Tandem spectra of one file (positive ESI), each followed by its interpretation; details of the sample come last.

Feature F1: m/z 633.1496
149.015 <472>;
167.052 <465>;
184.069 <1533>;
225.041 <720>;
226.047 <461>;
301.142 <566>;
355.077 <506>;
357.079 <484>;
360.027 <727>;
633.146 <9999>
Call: No confident match or formula. Elutes at 8.2 min.

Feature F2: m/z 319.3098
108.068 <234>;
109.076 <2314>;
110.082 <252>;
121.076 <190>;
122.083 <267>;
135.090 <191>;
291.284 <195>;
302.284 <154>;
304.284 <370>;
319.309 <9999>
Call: The ion is C21H39N2+. Elutes at 8.8 min.
Peak formulas, by exact mass: 319.309 C21H39N2+ precursor | 302.284 C21H36N+ (NH3 lost) | 121.076 C7H9N2+ | 109.076 C6H9N2+

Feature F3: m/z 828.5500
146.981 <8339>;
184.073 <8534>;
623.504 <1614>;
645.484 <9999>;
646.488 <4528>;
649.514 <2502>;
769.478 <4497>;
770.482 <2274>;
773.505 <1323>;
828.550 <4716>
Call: The ion is C46H80NNaO8P+. Elutes at 8.9 min.
Peak formulas, by exact mass: 828.550 C46H80NNaO8P+ precursor | 769.478 C43H71NaO8P+ (C3H9N lost) | 146.981 C2H5NaO4P+

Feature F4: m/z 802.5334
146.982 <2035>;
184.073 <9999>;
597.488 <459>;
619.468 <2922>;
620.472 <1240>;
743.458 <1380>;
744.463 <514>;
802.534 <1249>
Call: The ion is C44H78NNaO8P+. Class: Glycerophospholipids. Elutes at 9.0 min.
Peak formulas, by exact mass: 802.534 C44H78NNaO8P+ precursor | 743.458 C41H69NaO8P+ (C3H9N lost) | 146.982 C2H5NaO4P+

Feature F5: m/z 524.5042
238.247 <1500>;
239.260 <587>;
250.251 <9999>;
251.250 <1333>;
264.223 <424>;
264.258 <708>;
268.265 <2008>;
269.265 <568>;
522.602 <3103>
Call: Ion C33H66NO3+, likely [M+H]+ of C33H65NO3; structure open. Class: Sphingolipids. Elutes at 9.2 min.
Peak formulas, by exact mass: 268.265 C17H34NO+ | 250.251 C17H32N+

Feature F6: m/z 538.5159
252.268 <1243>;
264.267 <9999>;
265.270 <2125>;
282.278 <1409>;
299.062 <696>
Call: ceramide; Cer 18:1;O2/16:0; C34H67NO3; [M+H]+. Elutes at 9.4 min.
Peak formulas, by exact mass: 282.278 C18H36NO+ | 264.267 C18H34N+ | 252.268 C17H34N+

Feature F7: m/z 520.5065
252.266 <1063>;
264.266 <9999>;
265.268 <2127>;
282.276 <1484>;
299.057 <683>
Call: Lipid: Cer 18:1;O2/16:0 (C34H67NO3, [M+H-H2O]+). Elutes at 9.4 min.
Peak formulas, by exact mass: 282.276 C18H36NO+ | 264.266 C18H34N+ | 252.266 C17H34N+

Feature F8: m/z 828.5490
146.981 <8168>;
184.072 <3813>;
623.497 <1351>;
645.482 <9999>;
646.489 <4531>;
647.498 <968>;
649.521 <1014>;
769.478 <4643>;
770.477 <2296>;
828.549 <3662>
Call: The ion is C46H80NNaO8P+. Elutes at 9.4 min.
Peak formulas, by exact mass: 828.549 C46H80NNaO8P+ precursor | 770.477 C42H70NNaO8P+ (C4H10 lost) | 769.478 C43H71NaO8P+ (C3H9N lost) | 649.521 C43H69O4+ | 146.981 C2H5NaO4P+

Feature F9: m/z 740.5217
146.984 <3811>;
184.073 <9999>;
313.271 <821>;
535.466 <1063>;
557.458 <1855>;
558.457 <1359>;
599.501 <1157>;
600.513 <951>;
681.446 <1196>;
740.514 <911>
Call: The ion is C41H75NO8P+. Elutes at 9.6 min.
Peak formulas, by exact mass: 740.514 C41H75NO8P+ precursor | 681.446 C38H66O8P+ (C3H9N lost) | 600.513 C35H71NO4P+ | 599.501 C39H67O4+ | 313.271 C19H37O3+ | 146.984 C4H4O4P+

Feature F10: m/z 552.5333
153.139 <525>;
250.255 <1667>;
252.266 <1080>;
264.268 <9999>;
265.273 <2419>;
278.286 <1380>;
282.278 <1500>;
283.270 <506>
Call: Head-group and chain ions give ceramide: Cer 18:1;O2/17:0, C35H69NO3, [M+H]+. Elutes at 9.6 min.
Peak formulas, by exact mass: 282.278 C18H36NO+ | 264.268 C18H34N+ | 252.266 C17H34N+

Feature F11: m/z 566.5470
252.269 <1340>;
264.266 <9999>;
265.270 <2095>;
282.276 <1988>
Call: Cer 18:1;O2/18:0, C36H71NO3, [M+H]+; ceramide by its class-specific fragments. Elutes at 9.9 min.
Peak formulas, by exact mass: 264.266 C18H34N+ | 252.269 C17H34N+

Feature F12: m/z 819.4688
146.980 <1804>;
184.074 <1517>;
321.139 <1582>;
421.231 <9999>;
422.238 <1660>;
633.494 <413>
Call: The ion is C36H78NaO14P2+. Elutes at 10.1 min.
Peak formulas, by exact mass: 633.494 C35H69O9+

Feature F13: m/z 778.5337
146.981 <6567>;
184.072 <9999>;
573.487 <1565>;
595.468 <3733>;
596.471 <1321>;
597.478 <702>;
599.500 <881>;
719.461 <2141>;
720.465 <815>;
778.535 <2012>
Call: Lipid PC 36:6 (C44H76NO8P, [M+H]+); chains and positions are not fixed. Elutes at 11.3 min.
Peak formulas, by exact mass: 778.535 C44H77NO8P+ precursor | 719.461 C41H68O8P+ (C3H9N lost) | 599.500 C39H67O4+ | 573.487 C37H65O4+

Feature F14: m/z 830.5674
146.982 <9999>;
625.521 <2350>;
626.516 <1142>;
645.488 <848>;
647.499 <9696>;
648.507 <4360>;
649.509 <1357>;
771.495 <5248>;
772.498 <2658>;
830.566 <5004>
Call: The ion is C46H82NNaO8P+. Class: Glycerophospholipids. Elutes at 11.7 min.
Peak formulas, by exact mass: 830.566 C46H82NNaO8P+ precursor | 771.495 C43H73NaO8P+ (C3H9N lost) | 626.516 C40H68NO4+ | 146.982 C2H5NaO4P+

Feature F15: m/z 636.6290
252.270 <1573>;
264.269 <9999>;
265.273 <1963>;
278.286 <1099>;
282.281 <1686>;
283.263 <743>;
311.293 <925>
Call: Cer 18:1;O2/23:0, C41H81NO3, [M+H]+; ceramide by its class-specific fragments. Elutes at 12.1 min.
Peak formulas, by exact mass: 311.293 C20H39O2+ | 283.263 C18H35O2+ | 282.281 C18H36NO+ | 278.286 C19H36N+ | 264.269 C18H34N+ | 252.270 C17H34N+

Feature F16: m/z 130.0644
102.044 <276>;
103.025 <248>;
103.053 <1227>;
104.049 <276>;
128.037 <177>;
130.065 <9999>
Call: Ion C9H8N+, likely [M+H]+ of C9H7N; structure open. Elutes at 13.0 min.
Ranked candidates: Isoquinoline, c1ccc2cnccc2c1 as [M+H]+ 0.27 | 3-methyl-2-oxindole, CC1C(O)=Nc2ccccc21 as [M+H-H2O]+ 0.04 | 3-phenylazete, C1=NC=C1c1ccccc1 as [M+H]+ 0.04 | not listed 0.65
Peak formulas, by exact mass: 130.065 C9H8N+ precursor | 104.049 C7H6N+ (C2H2 lost) | 103.053 C8H7+ (HCN lost)

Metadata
Source given for the study: animalia
Mass spectrometer: maXis
Preparation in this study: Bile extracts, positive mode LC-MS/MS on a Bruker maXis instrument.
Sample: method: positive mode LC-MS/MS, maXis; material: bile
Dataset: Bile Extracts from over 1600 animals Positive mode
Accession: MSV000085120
